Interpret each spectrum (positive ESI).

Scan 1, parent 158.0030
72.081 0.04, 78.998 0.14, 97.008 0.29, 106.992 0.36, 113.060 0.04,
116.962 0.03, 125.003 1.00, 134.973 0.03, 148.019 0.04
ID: No confident match or formula. RT 6.7 min.

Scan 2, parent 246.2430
55.055 0.05 <C4H7+>, 57.071 0.05 <C4H9+>, 69.034 0.05 <C4H5O+>, 70.066 0.04, 73.066 0.03 <C4H9O+>,
87.045 0.02 <C4H7O2+>, 88.076 0.14, 102.092 0.03, 106.086 0.12, 141.091 0.07,
147.110 0.02, 154.896 0.02, 228.232 0.08 <C14H30NO+ (loss of H2O)>, 246.243 1.00 <precursor>
ID: The ion is C14H32NO2+. RT 7.3 min.

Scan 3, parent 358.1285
74.097 0.06 <C4H12N+>, 210.091 0.03, 240.102 0.04 <C15H14NO2+>, 266.081 0.58 <C16H12NO3+ (loss of C3H8O3)>, 284.092 0.22 <C16H14NO4+ (loss of C3H6O2)>,
312.086 1.00 <C17H14NO5+ (loss of C2H6O)>, 330.097 0.51 <C17H16NO6+ (loss of C2H4)>
ID: C19H20NO6+; most likely C19H19NO6 as [M+H]+. No structure assigned. RT 6.5 min.
Ranked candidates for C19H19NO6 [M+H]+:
10% CCOC(=O)c1cn2c(cc1=O)-c1cc3c(cc1CC2)OCC(O)CO3
90% not listed

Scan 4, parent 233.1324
91.055 0.56 <C7H7+>, 105.070 0.28 <C8H9+>, 117.070 0.20 <C9H9+>, 129.070 0.03 <C10H9+>, 141.070 0.02,
155.086 0.11 <C12H11+ (loss of C6H6)>, 178.078 0.05, 191.086 0.20 <C15H11+ (loss of C3H6)>, 192.093 0.02, 203.086 0.04 <C16H11+ (loss of C2H6)>,
204.093 0.08 <C16H12+•>, 205.101 0.15 <C16H13+ (loss of C2H4)>, 218.109 0.22 <C17H14+•>, 233.132 1.00 <precursor>
ID: The ion is C18H17+. RT 7.4 min.

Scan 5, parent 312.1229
210.091 0.02 <C14H12NO+>, 212.071 0.14 <C13H10NO2+>, 212.104 0.01, 238.086 0.01, 240.102 0.30 <C15H14NO2+ (loss of C3H4O2)>,
266.081 0.14 <C16H12NO3+ (loss of C2H6O)>, 284.092 0.42 <C16H14NO4+ (loss of C2H4)>, 312.123 1.00 <precursor>
ID: The ion is C18H18NO4+. RT 6.5 min.

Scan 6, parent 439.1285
68.050 0.09 <C4H6N+>, 92.050 0.08 <C6H6N+>, 108.045 0.39 <C6H6NO+>, 156.012 1.00 <C6H6NO2S+>, 168.077 0.08 <C7H10N3O2+>,
221.957 0.07, 221.978 0.09, 236.068 0.09 <C10H10N3O4+>, 238.082 0.21, 259.119 0.06,
266.114 0.52 <C12H16N3O4+>, 284.125 0.20 <C12H18N3O5+>, 291.824 0.05, 306.758 0.06, 393.081 0.05
ID: C18H23N4O7S+; most likely C18H22N4O7S as [M+H]+. No structure assigned. Likely class: Benzene and substituted derivatives. RT 7.3 min.

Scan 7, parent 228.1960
55.055 0.23 <C4H7+>, 67.055 0.37 <C5H7+>, 69.071 0.23 <C5H9+>, 81.070 0.49 <C6H9+>, 83.086 0.43 <C6H11+>,
93.070 0.11 <C7H9+>, 95.086 1.00 <C7H11+>, 97.065 0.07 <C6H9O+>, 97.102 0.24 <C7H13+>, 109.102 0.59 <C8H13+>,
111.081 0.08 <C7H11O+>, 119.086 0.11 <C9H11+>, 123.117 0.09 <C9H15+>, 133.101 0.16 <C10H13+ (loss of C3H13NO2)>, 137.096 0.07,
151.148 0.09 <C11H19+ (loss of C2H7NO2)>, 175.148 0.34 <C13H19+ (loss of 2 H2O + NH3)>, 193.159 0.15 <C13H21O+ (loss of H2O + NH3)>
ID: The ion is C13H26NO2+. Likely class: Fatty Acyls. RT 7.6 min.

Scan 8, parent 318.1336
200.107 0.14 <C13H14NO+>, 228.102 0.15 <C14H14NO2+ (loss of C3H6O3)>, 244.097 0.06 <C14H14NO3+ (loss of C3H6O2)>, 272.092 1.00 <C15H14NO4+ (loss of C2H6O)>, 290.102 0.94 <C15H16NO5+ (loss of C2H4)>
ID: C17H20NO5+; most likely C17H19NO5 as [M+H]+. No structure assigned. RT 6.3 min.

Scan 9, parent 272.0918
144.081 0.06 <C10H10N+>, 148.076 0.03 <C9H10NO+>, 160.112 0.06, 172.076 0.07 <C11H10NO+>, 172.112 0.14 <C12H14N+ (loss of C3O4)>,
174.092 0.04 <C11H12NO+ (loss of C4H2O3)>, 176.071 0.03 <C10H10NO2+ (loss of C5H4O2)>, 176.107 0.07, 188.072 0.04, 188.107 0.24 <C12H14NO+ (loss of C3O3)>,
200.107 0.61 <C13H14NO+ (loss of C2O3)>, 202.086 0.06 <C12H12NO2+ (loss of C3H2O2)>, 204.102 0.08, 216.102 0.10 <C13H14NO2+ (loss of C2O2)>, 228.102 0.44 <C14H14NO2+ (loss of CO2)>,
244.097 0.21 <C14H14NO3+ (loss of CO)>, 254.081 0.03 <C15H12NO3+ (loss of H2O)>, 272.092 1.00 <precursor>
ID: The ion is C15H14NO4+. RT 6.4 min.

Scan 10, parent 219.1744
82.945 0.08, 113.066 0.03, 119.086 0.03 <C9H11+>, 121.101 0.04 <C9H13+ (loss of C6H10O)>, 161.132 0.04 <C12H17+ (loss of C3H6O)>,
173.060 0.03, 203.143 0.21 <C14H19O+ (loss of CH4)>, 219.174 1.00 <precursor>
ID: The ion is C15H23O+. RT 7.6 min.
Ranked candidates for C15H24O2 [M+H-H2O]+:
30% 3,5-Di-tert-butyl-4-hydroxybenzyl alcohol, CC(C)(C)c1cc(CO)cc(C(C)(C)C)c1O
70% not listed

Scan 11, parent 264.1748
70.066 0.19 <C4H8N+>, 91.055 0.98 <C7H7+ benzyl/tropylium>, 105.070 0.81 <C8H9+>, 117.070 0.69 <C9H9+>, 129.070 0.10 <C10H9+>,
141.070 0.03 <C11H9+>, 155.086 0.22 <C12H11+>, 178.078 0.09, 179.086 0.10 <C14H11+ (loss of C5H11N)>, 191.085 0.39 <C15H11+ (loss of C4H11N)>,
192.093 0.04, 204.095 0.05, 205.102 0.20 <C16H13+ from *C=C1c2ccccc2CCc2ccccc21>, 218.109 0.19 <C17H14+•>, 223.957 0.04,
233.132 1.00 <C18H17+ (loss of CH5N)>, 264.175 0.60 <precursor>
ID: Putatively Nortriptyline (C19H21N, [M+H]+): c1ccc2c(c1)C(=CCCNC)c1ccccc1CC2. Compound class: Dibenzocycloheptenes. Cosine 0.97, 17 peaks. RT 7.3 min.

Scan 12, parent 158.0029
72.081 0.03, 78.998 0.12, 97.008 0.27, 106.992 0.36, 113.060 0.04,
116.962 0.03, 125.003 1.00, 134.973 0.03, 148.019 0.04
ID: Unknown. RT 6.6 min.

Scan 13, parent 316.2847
57.034 0.06 <C3H5O+>, 70.066 0.07, 74.097 0.15, 88.076 0.23, 95.085 0.05 <C7H11+>,
102.092 0.09, 106.086 0.11, 112.079 0.05, 169.188 0.05, 220.137 0.06,
223.946 0.07, 223.967 0.06, 298.274 0.50 <C18H36NO2+ (loss of H2O)>, 316.285 1.00 <precursor>
ID: The ion is C18H38NO3+. RT 7.0 min.

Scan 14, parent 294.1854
91.055 0.78 <C7H7+>, 105.070 0.54 <C8H9+>, 117.070 0.52 <C9H9+>, 129.070 0.05 <C10H9+>, 155.086 0.17 <C12H11+>,
178.078 0.05, 179.085 0.05 <C14H11+>, 191.086 0.30 <C15H11+>, 204.093 0.04, 205.101 0.11 <C16H13+ (loss of C4H11NO)>,
218.109 0.13 <C17H14+•>, 220.258 0.05, 229.957 0.09, 233.132 1.00 <C18H17+ (loss of C2H7NO)>, 247.968 0.33,
252.973 0.10, 270.983 0.23, 294.185 0.10 <precursor>
ID: The ion is C20H24NO+. Likely class: Dibenzocycloheptenes. RT 7.7 min.

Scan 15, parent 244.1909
55.055 0.11 <C4H7+>, 67.055 0.08 <C5H7+>, 81.070 0.17 <C6H9+>, 83.086 0.19 <C6H11+>, 93.070 0.09 <C7H9+>,
95.086 0.14 <C7H11+>, 97.102 0.13 <C7H13+>, 121.101 0.10 <C9H13+>, 163.148 0.22 <C12H19+ (loss of CH7NO3)>, 173.132 0.09,
180.175 0.39 <C12H22N+ (loss of CH2O2 + H2O)>, 181.159 0.10 <C12H21O+ (loss of CH5NO2)>, 198.185 0.09, 218.764 0.17, 218.789 0.09,
226.180 1.00 <C13H24NO2+ (loss of H2O)>, 226.207 0.08, 226.216 0.10
ID: C13H26NO3+; most likely C13H25NO3 as [M+H]+. No structure assigned. Likely class: Fatty Acyls. RT 6.9 min.
Ranked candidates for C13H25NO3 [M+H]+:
21% 13-amino-13-oxotridecanoic acid, NC(=O)CCCCCCCCCCCC(=O)O (in silico)
79% not listed

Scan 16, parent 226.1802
55.055 0.25 <C4H7+>, 57.071 0.21 <C4H9+>, 67.055 0.24 <C5H7+>, 69.071 0.31 <C5H9+>, 71.086 0.16 <C5H11+>,
81.070 0.54 <C6H9+>, 83.086 0.66 <C6H11+>, 93.070 0.21 <C7H9+>, 95.086 0.48 <C7H11+>, 97.065 0.16 <C6H9O+>,
97.102 0.40 <C7H13+>, 107.086 0.34 <C8H11+>, 111.081 0.17 <C7H11O+>, 121.101 0.27 <C9H13+>, 163.148 0.48 <C12H19+ (loss of CH5NO2)>,
180.175 0.99 <C12H22N+ (loss of CH2O2)>, 181.159 0.19 <C12H21O+ (loss of CH3NO)>, 226.180 1.00 <precursor>
ID: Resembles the [M+H-H2O]+ spectrum of FA 13:1;O2 (m/z 227.1642); the precursor differs by +HN -O. (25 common, 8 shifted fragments) Ion formula C13H24NO2+. Suggests O replaced by NH (such as acid to amide). The scaffold is a hypothesis. Possibly an in-source product of scan 15. RT 6.8 min.

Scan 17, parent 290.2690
55.055 0.13 <C4H7+>, 69.070 0.25 <C5H9+>, 83.086 0.12 <C6H11+>, 88.076 0.15 <C4H10NO+>, 97.102 0.19 <C7H13+>,
106.087 0.71 <C4H12NO2+>, 111.117 0.05 <C8H15+>, 118.086 0.33 <C5H12NO2+>, 132.861 0.06, 161.113 0.06,
223.957 0.10, 272.259 0.45 <C16H34NO2+ (loss of H2O)>, 290.269 1.00 <precursor>
ID: C16H36NO3+; most likely C16H35NO3 as [M+H]+. No structure assigned. RT 7.0 min.

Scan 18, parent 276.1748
58.066 0.44 <C3H8N+ dimethyliminium>, 84.081 0.35 <C5H10N+>, 115.055 0.07 <C9H7+>, 117.069 0.03 <C9H9+>, 153.070 0.07 <C12H9+>,
191.085 0.19 <C15H11+ (loss of C5H11N)>, 203.084 0.03, 205.101 0.25 <C16H13+ from *C=C1c2ccccc2C=Cc2ccccc21>, 215.086 0.13, 216.093 0.53 <C17H12+•>,
223.943 0.04, 229.101 0.07, 231.117 0.59 <C18H15+ (loss of C2H7N)>, 233.132 0.04 <C18H17+ (loss of C2H5N)>, 276.175 1.00 <precursor>
ID: [M+H]+, C20H21N, CN(C)CCC=C1c2ccccc2C=Cc2ccccc21, cyclobenzaprine [level 2] A positional isomer or stereoisomer could give the same spectrum. Compound class: Benzenoids / Dibenzocycloheptenes. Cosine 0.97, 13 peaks. RT 7.2 min.

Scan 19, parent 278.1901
58.066 0.08 <C3H8N+ dimethyliminium>, 84.081 0.16 <C5H10N+>, 91.055 0.59 <C7H7+ benzyl/tropylium>, 105.070 0.47 <C8H9+>, 117.070 0.43 <C9H9+>,
129.070 0.06 <C10H9+>, 141.070 0.02 <C11H9+>, 155.086 0.14 <C12H11+>, 178.078 0.05, 179.085 0.07 <C14H11+ (loss of C6H13N)>,
191.086 0.25 <C15H11+ (loss of C5H13N)>, 193.101 0.03 <C15H13+ (loss of C5H11N)>, 204.094 0.04, 205.101 0.13 <C16H13+ from *C=C1c2ccccc2CCc2ccccc21>, 207.117 0.02 <C16H15+ from *C=C1c2ccccc2CCc2ccccc21>,
218.109 0.13 <C17H14+•>, 233.132 0.64 <C18H17+ (loss of C2H7N)>, 278.190 1.00 <precursor>
ID: [M+H]+, C20H23N, CN(C)CCC=C1c2ccccc2CCc2ccccc21, Amitriptyline [level 2]. (Dibenzocycloheptenes). RT 7.5 min.

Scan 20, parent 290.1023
60.018 0.04, 84.066 0.04, 117.053 0.04, 188.107 0.04 <C12H14NO+>, 200.107 0.19 <C13H14NO+ (loss of C2H2O4)>,
223.938 0.05, 228.103 0.21 <C14H14NO2+ (loss of CH2O3)>, 244.095 0.08, 267.075 0.06, 272.092 1.00 <C15H14NO4+ (loss of H2O)>,
290.103 0.95 <precursor>
ID: The ion is C15H16NO5+. RT 6.3 min.

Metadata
MS platform: Q Exactive HF
Preparation in this study: Venom samples analysed native or reduced with TCEP; top-down LC-MS/MS on Q Exactive HF.
Sample metadata: run type: pooled QC
Data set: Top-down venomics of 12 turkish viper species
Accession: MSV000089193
